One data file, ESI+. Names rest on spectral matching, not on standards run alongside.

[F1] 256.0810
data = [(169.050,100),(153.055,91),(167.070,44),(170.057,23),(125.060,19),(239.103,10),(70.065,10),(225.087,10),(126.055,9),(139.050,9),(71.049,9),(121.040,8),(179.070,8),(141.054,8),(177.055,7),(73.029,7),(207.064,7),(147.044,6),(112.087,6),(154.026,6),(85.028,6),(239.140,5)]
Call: Ion formula C11H14NO6+; adduct and structure open. Confidence 0.99. tR 0.5 min.
Fragment ions: 70.065 C4H8N+; 71.049 C4H7O+; 73.029 C3H5O2+; 85.028 C4H5O2+; 125.060 C7H9O2+; 126.055 C6H8NO2+; 141.054 C7H9O3+; 147.044 C9H7O2+; 153.055 C8H9O3+; 167.070 C9H11O3+ (C2H3NO3 lost); 169.050 C8H9O4+ (C3H5NO2 lost); 170.057 C8H10O4+•; 177.055 C10H9O3+ (CH5NO3 lost); 179.070 C10H11O3+ (CH3NO3 lost)

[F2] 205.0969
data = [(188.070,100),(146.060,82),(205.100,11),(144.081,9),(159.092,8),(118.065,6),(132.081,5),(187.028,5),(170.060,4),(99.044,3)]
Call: Putatively Tryptophan (C11H12N2O2, [M+H]+): NC(Cc1c[nH]c2ccccc12)C(=O)O Alternative with the same formula: O=C(O)CNCc1c[nH]c2ccccc12. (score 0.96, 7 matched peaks). tR 0.7 min.
Fragment ions: 118.065 C8H8N+ (C3H5NO2 lost); 132.081 C9H10N+ (C2H3NO2 lost); 144.081 C10H10N+ (CH3NO2 lost); 146.060 C9H8NO+ (C2H5NO lost); 159.092 C10H11N2+ (CH2O2 lost); 170.060 C11H8NO+ (H2O + NH3 lost); 188.070 C11H10NO2+ (NH3 lost)

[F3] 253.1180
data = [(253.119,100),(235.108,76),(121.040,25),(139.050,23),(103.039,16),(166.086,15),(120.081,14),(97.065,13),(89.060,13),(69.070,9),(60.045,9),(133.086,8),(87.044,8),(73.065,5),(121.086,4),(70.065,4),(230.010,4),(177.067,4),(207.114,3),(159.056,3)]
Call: C12H17N2O4+; most likely C12H16N2O4 as [M+H]+. No structure assigned. Confidence 0.95. tR 0.7 min.
Candidates for C12H16N2O4 [M+H]+, with the chance of each: Ser-phe, NC(CO)C(=O)NC(Cc1ccccc1)C(=O)O: 0.10; none of these: 0.90
Fragment ions: 60.045 C2H6NO+; 69.070 C5H9+; 70.065 C4H8N+; 73.065 C4H9O+; 87.044 C4H7O2+; 89.060 C4H9O2+; 97.065 C6H9O+; 103.039 C4H7O3+; 120.081 C8H10N+; 121.040 C6H5N2O+; 133.086 C6H13O3+; 139.050 C6H7N2O2+; 166.086 C9H12NO2+ (C3H5NO2 lost); 207.114 C11H15N2O2+ (CH2O2 lost); 235.108 C12H15N2O3+ (H2O lost); 253.119 C12H17N2O4+ precursor

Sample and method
Source: Homo sapiens
Instrument: Q Exactive
Preparation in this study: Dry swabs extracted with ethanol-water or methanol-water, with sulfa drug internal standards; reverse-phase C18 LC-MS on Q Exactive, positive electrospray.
Run details: treatment: bacteriophage therapy with antibiotics; material: skin swab; method: C18 reverse phase, positive ESI, Q Exactive; clinical group: Staphylococcus aureus device infection; extract: ethanol-water (1:1); time: day 7
Title: Bacteriophage
Tags: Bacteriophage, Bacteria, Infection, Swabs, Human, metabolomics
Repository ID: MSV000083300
